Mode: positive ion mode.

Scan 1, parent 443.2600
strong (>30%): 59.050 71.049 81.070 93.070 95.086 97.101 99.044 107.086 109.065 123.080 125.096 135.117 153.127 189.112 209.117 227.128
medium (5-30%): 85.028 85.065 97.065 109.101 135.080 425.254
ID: The ion is C23H39O8+. Retention time: 201 s.
Annotated peaks: 59.050 C3H7O+ | 71.049 C4H7O+ | 81.070 C6H9+ | 85.028 C4H5O2+ | 85.065 C5H9O+ | 93.070 C7H9+ | 95.086 C7H11+ | 97.065 C6H9O+ | 97.101 C7H13+ | 99.044 C5H7O2+ | 107.086 C8H11+ | 109.065 C7H9O+ | 109.101 C8H13+ | 135.117 C10H15+ | 153.127 C10H17O+ | 189.112 C9H17O4+ | 209.117 C12H17O3+ | 227.128 C12H19O4+ | 425.254 C23H37O7+

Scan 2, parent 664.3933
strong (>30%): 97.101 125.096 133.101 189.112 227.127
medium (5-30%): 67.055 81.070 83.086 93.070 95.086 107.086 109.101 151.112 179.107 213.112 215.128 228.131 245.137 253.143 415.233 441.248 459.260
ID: Ion C32H58NO13+, likely [M+NH4]+ of C32H54O13; structure open. Retention time: 209 s.
Annotated peaks: 67.055 C5H7+ | 81.070 C6H9+ | 83.086 C6H11+ | 93.070 C7H9+ | 95.086 C7H11+ | 97.101 C7H13+ | 107.086 C8H11+ | 109.101 C8H13+ | 151.112 C10H15O+ | 179.107 C11H15O2+ | 189.112 C9H17O4+ | 213.112 C11H17O4+ | 215.128 C11H19O4+ | 227.127 C12H19O4+ | 245.137 C12H21O5+ | 253.143 C14H21O4+ | 415.233 C21H35O8+ | 441.248 C23H37O8+ | 459.260 C23H39O9+

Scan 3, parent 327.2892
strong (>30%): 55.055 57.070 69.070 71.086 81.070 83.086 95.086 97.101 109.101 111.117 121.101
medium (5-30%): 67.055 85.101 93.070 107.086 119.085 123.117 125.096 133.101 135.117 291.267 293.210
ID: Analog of FA 18:2;O; mass difference +30.0470, +C2H6. So [M+H]+ of C20H38O3. Treat the relationship as a lead only. Retention time: 234 s.
Annotated peaks: 55.055 C4H7+ | 57.070 C4H9+ | 67.055 C5H7+ | 69.070 C5H9+ | 71.086 C5H11+ | 81.070 C6H9+ | 83.086 C6H11+ | 85.101 C6H13+ | 93.070 C7H9+ | 95.086 C7H11+ | 97.101 C7H13+ | 107.086 C8H11+ | 109.101 C8H13+ | 111.117 C8H15+ | 119.085 C9H11+ | 123.117 C9H15+ | 135.117 C10H15+ | 291.267 C20H35O+

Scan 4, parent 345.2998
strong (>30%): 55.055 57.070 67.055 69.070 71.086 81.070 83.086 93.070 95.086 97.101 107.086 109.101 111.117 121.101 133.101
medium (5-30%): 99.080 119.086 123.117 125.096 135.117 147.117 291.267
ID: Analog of FA 18:1;O2; mass difference +30.0470, +C2H6. Likely C20H40O4, observed as [M+H]+. The scaffold is a hypothesis. Retention time: 235 s.
Annotated peaks: 55.055 C4H7+ | 57.070 C4H9+ | 67.055 C5H7+ | 69.070 C5H9+ | 71.086 C5H11+ | 81.070 C6H9+ | 83.086 C6H11+ | 93.070 C7H9+ | 95.086 C7H11+ | 97.101 C7H13+ | 99.080 C6H11O+ | 107.086 C8H11+ | 109.101 C8H13+ | 111.117 C8H15+ | 119.086 C9H11+ | 123.117 C9H15+ | 135.117 C10H15+ | 147.117 C11H15+ | 291.267 C20H35O+

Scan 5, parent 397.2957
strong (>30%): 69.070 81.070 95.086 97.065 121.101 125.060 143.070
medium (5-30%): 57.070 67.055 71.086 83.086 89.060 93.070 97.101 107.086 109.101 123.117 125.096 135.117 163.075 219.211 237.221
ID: Best ion formula, uncertain: C23H41O5+. Retention time: 247 s.
Annotated peaks: 57.070 C4H9+ | 67.055 C5H7+ | 69.070 C5H9+ | 71.086 C5H11+ | 81.070 C6H9+ | 83.086 C6H11+ | 93.070 C7H9+ | 95.086 C7H11+ | 97.065 C6H9O+ | 97.101 C7H13+ | 107.086 C8H11+ | 109.101 C8H13+ | 123.117 C9H15+ | 125.060 C7H9O2+ | 135.117 C10H15+ | 143.070 C7H11O3+ | 163.075 C10H11O2+ | 219.211 C16H27+ | 237.221 C16H29O+

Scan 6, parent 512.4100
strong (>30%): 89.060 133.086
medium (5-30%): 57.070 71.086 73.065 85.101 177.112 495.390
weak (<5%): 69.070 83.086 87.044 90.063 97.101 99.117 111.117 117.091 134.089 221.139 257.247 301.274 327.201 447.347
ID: Best formula C33H50O3 as [M+NH4]+; not identified further. Retention time: 275 s.
Annotated peaks: 57.070 C4H9+ | 71.086 C5H11+ | 73.065 C4H9O+ | 85.101 C6H13+ | 117.091 C6H13O2+ | 257.247 C16H33O2+

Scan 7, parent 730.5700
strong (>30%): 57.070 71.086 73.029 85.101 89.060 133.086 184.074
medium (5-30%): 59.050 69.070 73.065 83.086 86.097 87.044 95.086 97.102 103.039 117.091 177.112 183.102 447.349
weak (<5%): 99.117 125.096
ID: Level 4: C41H81NO7P+. Retention time: 293 s.
Annotated peaks: 57.070 C4H9+ | 59.050 C3H7O+ | 69.070 C5H9+ | 71.086 C5H11+ | 73.029 C3H5O2+ | 73.065 C4H9O+ | 83.086 C6H11+ | 85.101 C6H13+ | 86.097 C5H12N+ | 87.044 C4H7O2+ | 95.086 C7H11+ | 97.102 C7H13+ | 99.117 C7H15+ | 103.039 C4H7O3+ | 117.091 C6H13O2+ | 183.102 C10H15O3+ | 184.074 C5H15NO4P+

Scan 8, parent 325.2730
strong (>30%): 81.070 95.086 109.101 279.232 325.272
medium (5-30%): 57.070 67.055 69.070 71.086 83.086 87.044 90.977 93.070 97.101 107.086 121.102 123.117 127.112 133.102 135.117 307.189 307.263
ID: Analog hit: FOH 18:2 | [M+H]+ | delta +58.0055 | +C2H2O2. So [M+H]+ of C20H36O3. The formula is firmer than the structure. Retention time: 305 s.
Annotated peaks: 57.070 C4H9+ | 67.055 C5H7+ | 69.070 C5H9+ | 71.086 C5H11+ | 81.070 C6H9+ | 83.086 C6H11+ | 87.044 C4H7O2+ | 93.070 C7H9+ | 95.086 C7H11+ | 97.101 C7H13+ | 107.086 C8H11+ | 109.101 C8H13+ | 123.117 C9H15+ | 135.117 C10H15+ | 307.263 C20H35O2+ | 325.272 C20H37O3+ (precursor)

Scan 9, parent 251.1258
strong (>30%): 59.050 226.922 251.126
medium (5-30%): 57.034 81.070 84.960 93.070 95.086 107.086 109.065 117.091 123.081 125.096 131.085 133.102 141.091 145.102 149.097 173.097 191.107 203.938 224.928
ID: The ion is C12H20NaO4+. Another ion of the same compound would help confirm this. Retention time: 483 s.
Annotated peaks: 57.034 C3H5O+ | 59.050 C3H7O+ | 81.070 C6H9+ | 93.070 C7H9+ | 95.086 C7H11+ | 107.086 C8H11+ | 109.065 C7H9O+ | 117.091 C6H13O2+ | 131.085 C10H11+ | 141.091 C8H13O2+ | 145.102 C11H13+ | 173.097 C12H13O+ | 191.107 C12H15O2+ | 251.126 C12H20NaO4+ (precursor)

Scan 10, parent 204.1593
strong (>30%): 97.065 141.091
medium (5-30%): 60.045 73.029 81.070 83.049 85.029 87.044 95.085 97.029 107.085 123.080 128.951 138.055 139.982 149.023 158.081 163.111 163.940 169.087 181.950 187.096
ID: Ion C10H22NO3+, likely [M+NH4]+ of C10H18O3; structure open. Retention time: 515 s.
Annotated peaks: 73.029 C3H5O2+ | 81.070 C6H9+ | 83.049 C5H7O+ | 85.029 C4H5O2+ | 87.044 C4H7O2+ | 95.085 C7H11+ | 97.029 C5H5O2+ | 97.065 C6H9O+ | 107.085 C8H11+ | 141.091 C8H13O2+

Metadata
Organism or sample type: Homo sapiens
Acquired on: Q Exactive
Run details: method: C18 reverse phase, positive ESI, Q Exactive; material: oral cavity swab; extract: ethanol-water (9:1); time: day 7
MassIVE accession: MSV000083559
